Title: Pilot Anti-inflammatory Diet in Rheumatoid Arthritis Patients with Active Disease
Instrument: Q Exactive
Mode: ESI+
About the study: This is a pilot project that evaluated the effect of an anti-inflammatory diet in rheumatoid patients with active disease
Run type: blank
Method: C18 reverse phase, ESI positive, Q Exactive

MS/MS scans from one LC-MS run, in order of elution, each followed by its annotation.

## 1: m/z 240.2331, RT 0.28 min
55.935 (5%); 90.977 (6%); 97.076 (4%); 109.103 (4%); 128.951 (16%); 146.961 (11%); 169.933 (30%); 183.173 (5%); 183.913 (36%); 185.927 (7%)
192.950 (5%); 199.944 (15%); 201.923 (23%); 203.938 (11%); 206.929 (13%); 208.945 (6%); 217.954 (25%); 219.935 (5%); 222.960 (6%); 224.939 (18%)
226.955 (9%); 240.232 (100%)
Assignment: Unassigned.

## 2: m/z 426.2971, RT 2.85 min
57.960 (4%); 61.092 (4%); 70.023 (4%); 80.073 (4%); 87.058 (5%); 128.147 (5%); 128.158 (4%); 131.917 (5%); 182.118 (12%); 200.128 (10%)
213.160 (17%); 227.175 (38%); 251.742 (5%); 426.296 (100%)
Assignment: Unassigned.

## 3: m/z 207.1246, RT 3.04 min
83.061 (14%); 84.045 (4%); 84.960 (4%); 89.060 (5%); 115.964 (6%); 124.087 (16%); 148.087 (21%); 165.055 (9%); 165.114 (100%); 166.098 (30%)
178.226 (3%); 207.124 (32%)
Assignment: The ion is C10H15N4O+. Estimated probability 0.95.
Peaks:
  83.061: C4H7N2+
  84.045: C4H6NO+
  124.087: C6H10N3+ (loss of C4H5NO)
  148.087: C8H10N3+ (loss of C2H5NO)
  165.114: C8H13N4+ (loss of C2H2O)
  166.098: C8H12N3O+ (loss of C2H3N)
  207.124: C10H15N4O+ (precursor)

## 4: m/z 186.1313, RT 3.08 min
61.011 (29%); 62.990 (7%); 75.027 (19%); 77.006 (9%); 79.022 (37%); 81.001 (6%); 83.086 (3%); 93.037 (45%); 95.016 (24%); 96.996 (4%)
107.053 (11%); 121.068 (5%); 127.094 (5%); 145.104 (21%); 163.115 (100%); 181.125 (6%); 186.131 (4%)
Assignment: Not annotated.

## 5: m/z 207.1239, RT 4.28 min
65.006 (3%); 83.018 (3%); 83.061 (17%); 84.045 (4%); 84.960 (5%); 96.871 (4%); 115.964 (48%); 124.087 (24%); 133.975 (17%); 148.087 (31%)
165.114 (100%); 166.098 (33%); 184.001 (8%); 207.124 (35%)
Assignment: The ion is C10H15N4O+. Estimated probability 0.95.
Peaks:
  83.061: C4H7N2+
  124.087: C6H10N3+ (loss of C4H5NO)
  148.087: C8H10N3+ (loss of C2H5NO)
  165.114: C8H13N4+ (loss of C2H2O)
  166.098: C8H12N3O+ (loss of C2H3N)
  207.124: C10H15N4O+ (precursor)

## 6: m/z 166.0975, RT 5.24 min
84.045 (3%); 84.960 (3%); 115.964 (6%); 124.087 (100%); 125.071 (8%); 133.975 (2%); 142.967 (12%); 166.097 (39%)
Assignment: Likely formula C8H11N3O ([M+H]+, ion C8H12N3O+). Estimated probability 0.84.
Peaks:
  124.087: C6H10N3+ (loss of C2H2O)
  125.071: C6H9N2O+ (loss of C2H3N)
  166.097: C8H12N3O+ (precursor)

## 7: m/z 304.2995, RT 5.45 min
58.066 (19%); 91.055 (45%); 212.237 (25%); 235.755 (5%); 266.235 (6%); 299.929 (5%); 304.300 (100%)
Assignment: [M]+ of C21H38N: Benzododecinium, CCCCCCCCCCCC[N+](C)(C)Cc1ccccc1, or an isomer much like it. Likely class: Benzene and substituted derivatives. Estimated probability 0.95.
Peaks:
  58.066: C3H8N+
  91.055: C7H7+
  212.237: C14H30N+ (loss of C7H8)
  304.300: C21H38N+ (precursor)
Structure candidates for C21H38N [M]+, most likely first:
  Benzododecinium, CCCCCCCCCCCC[N+](C)(C)Cc1ccccc1, p=95%
  not listed, p=5%

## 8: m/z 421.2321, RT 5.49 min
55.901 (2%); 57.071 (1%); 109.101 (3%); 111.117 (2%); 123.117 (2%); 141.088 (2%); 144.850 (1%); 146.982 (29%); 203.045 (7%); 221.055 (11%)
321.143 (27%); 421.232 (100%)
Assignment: Likely formula C18H39O7P ([M+Na]+, ion C18H39NaO7P+). Likely class: Organic phosphoric acids and derivatives. Estimated probability 0.99.
Peaks:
  57.071: C4H9+
  109.101: C8H13+
  111.117: C8H15+
  123.117: C9H15+
  141.088: C6H14NaO2+
  146.982: C2H5NaO4P+
  203.045: C6H13NaO4P+
  221.055: C6H15NaO5P+
  321.143: C12H27NaO6P+
  421.232: C18H39NaO7P+ (precursor)
Structure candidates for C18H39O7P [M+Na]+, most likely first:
  Tri(butoxyethyl)phosphate, CCCCOCCOP(=O)(OCCOCCCC)OCCOCCCC, p=17%
  not listed, p=83%

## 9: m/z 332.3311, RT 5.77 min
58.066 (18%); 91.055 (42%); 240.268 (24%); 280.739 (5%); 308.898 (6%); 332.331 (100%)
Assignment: [M]+ of C23H42N: Benzyl-dimethyl-tetradecylammonium, CCCCCCCCCCCCCC[N+](C)(C)Cc1ccccc1, or an isomer much like it. Likely class: Benzene and substituted derivatives. Estimated probability 0.95.
Peaks:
  58.066: C3H8N+
  91.055: C7H7+
  240.268: C16H34N+ (loss of C7H8)
  332.331: C23H42N+ (precursor)
Structure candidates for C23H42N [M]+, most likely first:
  Benzyl-dimethyl-tetradecylammonium, CCCCCCCCCCCCCC[N+](C)(C)Cc1ccccc1, p=95%
  not listed, p=5%

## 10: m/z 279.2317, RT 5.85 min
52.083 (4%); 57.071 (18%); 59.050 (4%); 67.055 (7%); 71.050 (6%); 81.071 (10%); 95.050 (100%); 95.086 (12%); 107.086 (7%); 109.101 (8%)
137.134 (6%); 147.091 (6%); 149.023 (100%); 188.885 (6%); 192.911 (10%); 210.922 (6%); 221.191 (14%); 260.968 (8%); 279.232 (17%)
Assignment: The ion is C18H31O2+. Estimated probability 0.92.
Peaks:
  57.071: C4H9+
  59.050: C3H7O+
  67.055: C5H7+
  71.050: C4H7O+
  81.071: C6H9+
  95.050: C6H7O+
  95.086: C7H11+
  107.086: C8H11+
  109.101: C8H13+
  137.134: C10H17+
  221.191: C15H25O+ (loss of C3H6O)
  279.232: C18H31O2+ (precursor)

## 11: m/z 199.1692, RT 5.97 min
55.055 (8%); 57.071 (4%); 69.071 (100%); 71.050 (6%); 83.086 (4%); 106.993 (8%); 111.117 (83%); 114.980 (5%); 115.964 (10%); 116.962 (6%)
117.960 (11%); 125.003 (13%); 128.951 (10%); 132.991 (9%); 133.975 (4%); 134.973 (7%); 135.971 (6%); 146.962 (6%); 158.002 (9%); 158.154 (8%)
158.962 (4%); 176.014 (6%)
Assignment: The ion is C12H23O2+. Estimated probability 0.95.
Peaks:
  55.055: C4H7+
  69.071: C5H9+
  71.050: C4H7O+
  83.086: C6H11+
  111.117: C8H15+ (loss of C4H8O2)

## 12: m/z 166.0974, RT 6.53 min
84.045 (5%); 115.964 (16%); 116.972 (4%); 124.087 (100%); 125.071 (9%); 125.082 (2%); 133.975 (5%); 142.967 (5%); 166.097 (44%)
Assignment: Likely formula C8H11N3O ([M+H]+, ion C8H12N3O+). Likely class: Organonitrogen compounds. Estimated probability 0.96.
Peaks:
  84.045: C4H6NO+ (loss of C4H6N2)
  124.087: C6H10N3+ (loss of C2H2O)
  125.071: C6H9N2O+ (loss of C2H3N)
  166.097: C8H12N3O+ (precursor)
Structure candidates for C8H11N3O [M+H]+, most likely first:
  N-(4,6-dimethylpyrimidin-2-yl)acetamide, CC(=O)Nc1nc(C)cc(C)n1, p=5%
  N-(2,5-dimethylpyrimidin-4-yl)acetamide, CC(=O)Nc1nc(C)ncc1C (in silico), p=5%
  not listed, p=90%

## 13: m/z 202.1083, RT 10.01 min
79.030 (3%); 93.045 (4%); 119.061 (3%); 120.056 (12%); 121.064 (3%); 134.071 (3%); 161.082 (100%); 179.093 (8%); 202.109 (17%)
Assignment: The ion is C10H12N5+. Estimated probability 1.00.
Peaks:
  93.045: C5H5N2+
  120.056: C6H6N3+ (loss of C4H6N2)
  161.082: C8H9N4+ (loss of C2H3N)
  202.109: C10H12N5+ (precursor)

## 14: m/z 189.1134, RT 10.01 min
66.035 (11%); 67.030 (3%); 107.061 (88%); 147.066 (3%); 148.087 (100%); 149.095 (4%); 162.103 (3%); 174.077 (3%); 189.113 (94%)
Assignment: The ion is C10H13N4+. Estimated probability 0.99.
Peaks:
  66.035: C4H4N+
  107.061: C6H7N2+ (loss of C4H6N2)
  148.087: C8H10N3+ (loss of C2H3N)
  189.113: C10H13N4+ (precursor)

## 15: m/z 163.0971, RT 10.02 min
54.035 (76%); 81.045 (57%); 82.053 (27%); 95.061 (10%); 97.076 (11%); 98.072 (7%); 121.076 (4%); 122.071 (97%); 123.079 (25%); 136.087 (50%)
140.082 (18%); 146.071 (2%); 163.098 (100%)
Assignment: The ion is C8H11N4+. Estimated probability 1.00.
Peaks:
  54.035: C3H4N+
  81.045: C4H5N2+ (loss of C4H6N2)
  95.061: C5H7N2+ (loss of C3H4N2)
  97.076: C5H9N2+ (loss of C3H2N2)
  98.072: C4H8N3+ (loss of C4H3N)
  121.076: C7H9N2+ (loss of CH2N2)
  122.071: C6H8N3+ (loss of C2H3N)
  123.079: C6H9N3+•
  136.087: C7H10N3+ (loss of HCN)
  163.098: C8H11N4+ (precursor)

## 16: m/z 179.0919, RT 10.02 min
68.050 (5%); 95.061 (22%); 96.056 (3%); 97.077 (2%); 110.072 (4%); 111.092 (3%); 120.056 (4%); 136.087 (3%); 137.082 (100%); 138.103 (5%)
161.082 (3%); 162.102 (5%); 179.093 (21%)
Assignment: Likely formula C8H10N4O ([M+H]+, ion C8H11N4O+). Estimated probability 0.90.
Peaks:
  68.050: C4H6N+
  95.061: C5H7N2+ (loss of C3H4N2O)
  110.072: C5H8N3+ (loss of C3H3NO)
  120.056: C6H6N3+ (loss of C2H5NO)
  137.082: C6H9N4+ (loss of C2H2O)
  179.093: C8H11N4O+ (precursor)

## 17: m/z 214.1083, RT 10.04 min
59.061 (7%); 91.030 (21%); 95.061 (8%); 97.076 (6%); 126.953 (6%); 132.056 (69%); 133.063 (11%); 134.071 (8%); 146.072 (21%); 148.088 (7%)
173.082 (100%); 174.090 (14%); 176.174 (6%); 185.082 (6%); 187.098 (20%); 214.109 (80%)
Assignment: The ion is C11H12N5+. Estimated probability 1.00.
Peaks:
  59.061: C2H7N2+
  91.030: C5H3N2+
  95.061: C5H7N2+
  97.076: C5H9N2+
  132.056: C7H6N3+ (loss of C4H6N2)
  133.063: C7H7N3+•
  134.071: C7H8N3+ (loss of C4H4N2)
  146.072: C8H8N3+ (loss of C3H4N2)
  148.088: C8H10N3+ (loss of C3H2N2)
  173.082: C9H9N4+ (loss of C2H3N)
  174.090: C9H10N4+•
  185.082: C10H9N4+ (loss of CH3N)
  187.098: C10H11N4+ (loss of HCN)
  214.109: C11H12N5+ (precursor)

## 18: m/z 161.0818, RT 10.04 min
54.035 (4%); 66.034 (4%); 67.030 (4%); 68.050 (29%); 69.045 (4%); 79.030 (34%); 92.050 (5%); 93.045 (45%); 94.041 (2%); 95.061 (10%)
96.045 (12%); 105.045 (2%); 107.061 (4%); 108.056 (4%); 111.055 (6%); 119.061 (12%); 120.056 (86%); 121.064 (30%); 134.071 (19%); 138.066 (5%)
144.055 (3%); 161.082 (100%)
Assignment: The ion is C8H9N4+. Estimated probability 1.00.
Peaks:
  54.035: C3H4N+
  66.034: C4H4N+ (loss of C4H5N3)
  67.030: C3H3N2+ (loss of C5H6N2)
  68.050: C4H6N+ (loss of C4H3N3)
  69.045: C3H5N2+ (loss of C5H4N2)
  79.030: C4H3N2+ (loss of C4H6N2)
  92.050: C6H6N+ (loss of C2H3N3)
  93.045: C5H5N2+ (loss of C3H4N2)
  95.061: C5H7N2+ (loss of C3H2N2)
  107.061: C6H7N2+ (loss of C2H2N2)
  108.056: C5H6N3+ (loss of C3H3N)
  119.061: C7H7N2+ (loss of CH2N2)
  120.056: C6H6N3+ (loss of C2H3N)
  121.064: C6H7N3+•
  134.071: C7H8N3+ (loss of HCN)
  161.082: C8H9N4+ (precursor)

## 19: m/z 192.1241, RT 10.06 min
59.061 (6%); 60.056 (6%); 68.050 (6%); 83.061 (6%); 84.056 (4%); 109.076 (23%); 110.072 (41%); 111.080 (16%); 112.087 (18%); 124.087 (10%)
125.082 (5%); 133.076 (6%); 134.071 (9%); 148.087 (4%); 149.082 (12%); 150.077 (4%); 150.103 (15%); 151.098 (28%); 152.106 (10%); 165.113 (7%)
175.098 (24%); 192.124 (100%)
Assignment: The ion is C9H14N5+. Estimated probability 1.00.
Peaks:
  59.061: C2H7N2+
  68.050: C4H6N+
  83.061: C4H7N2+
  84.056: C3H6N3+
  109.076: C6H9N2+ (loss of C3H5N3)
  110.072: C5H8N3+ (loss of C4H6N2)
  112.087: C5H10N3+ (loss of C4H4N2)
  124.087: C6H10N3+ (loss of C3H4N2)
  125.082: C5H9N4+ (loss of C4H5N)
  133.076: C8H9N2+ (loss of CH5N3)
  134.071: C7H8N3+ (loss of C2H6N2)
  148.087: C8H10N3+ (loss of CH4N2)
  149.082: C7H9N4+ (loss of C2H5N)
  150.077: C6H8N5+ (loss of C3H6)
  150.103: C8H12N3+ (loss of CH2N2)
  151.098: C7H11N4+ (loss of C2H3N)
  152.106: C7H12N4+•
  165.113: C8H13N4+ (loss of HCN)
  175.098: C9H11N4+ (loss of NH3)
  192.124: C9H14N5+ (precursor)

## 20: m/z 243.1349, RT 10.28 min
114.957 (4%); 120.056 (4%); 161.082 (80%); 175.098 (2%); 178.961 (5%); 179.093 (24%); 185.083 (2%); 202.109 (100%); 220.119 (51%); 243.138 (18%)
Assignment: The ion is C12H15N6+. Another ion of the same compound would help confirm this. Estimated probability 0.98.
Peaks:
  161.082: C8H9N4+ (loss of C4H6N2)
  202.109: C10H12N5+ (loss of C2H3N)
  243.138: C12H15N6+ (precursor)

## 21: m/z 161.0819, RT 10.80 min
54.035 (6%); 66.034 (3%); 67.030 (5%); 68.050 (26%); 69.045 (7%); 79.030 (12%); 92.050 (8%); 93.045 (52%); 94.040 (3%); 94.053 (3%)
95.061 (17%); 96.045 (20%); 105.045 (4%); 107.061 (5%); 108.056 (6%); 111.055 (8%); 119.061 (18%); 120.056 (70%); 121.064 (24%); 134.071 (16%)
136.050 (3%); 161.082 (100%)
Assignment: The ion is C8H9N4+. Estimated probability 1.00.
Peaks:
  54.035: C3H4N+
  66.034: C4H4N+ (loss of C4H5N3)
  67.030: C3H3N2+ (loss of C5H6N2)
  68.050: C4H6N+ (loss of C4H3N3)
  69.045: C3H5N2+ (loss of C5H4N2)
  79.030: C4H3N2+ (loss of C4H6N2)
  92.050: C6H6N+ (loss of C2H3N3)
  93.045: C5H5N2+ (loss of C3H4N2)
  94.040: C4H4N3+ (loss of C4H5N)
  95.061: C5H7N2+ (loss of C3H2N2)
  105.045: C6H5N2+ (loss of C2H4N2)
  107.061: C6H7N2+ (loss of C2H2N2)
  108.056: C5H6N3+ (loss of C3H3N)
  119.061: C7H7N2+ (loss of CH2N2)
  120.056: C6H6N3+ (loss of C2H3N)
  121.064: C6H7N3+•
  134.071: C7H8N3+ (loss of HCN)
  161.082: C8H9N4+ (precursor)

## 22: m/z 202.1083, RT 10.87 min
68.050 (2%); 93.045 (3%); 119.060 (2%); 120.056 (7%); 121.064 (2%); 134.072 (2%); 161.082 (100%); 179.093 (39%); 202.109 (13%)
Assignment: The ion is C10H12N5+. Estimated probability 1.00.
Peaks:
  120.056: C6H6N3+ (loss of C4H6N2)
  161.082: C8H9N4+ (loss of C2H3N)
  202.109: C10H12N5+ (precursor)

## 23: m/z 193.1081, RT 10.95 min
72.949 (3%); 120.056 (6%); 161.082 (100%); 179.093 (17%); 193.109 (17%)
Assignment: Likely formula C9H12N4O ([M+H]+, ion C9H13N4O+). Estimated probability 0.91.
Peaks:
  120.056: C6H6N3+ (loss of C3H7NO)
  161.082: C8H9N4+ (loss of CH4O)
  179.093: C8H11N4O+ (loss of CH2)
  193.109: C9H13N4O+ (precursor)
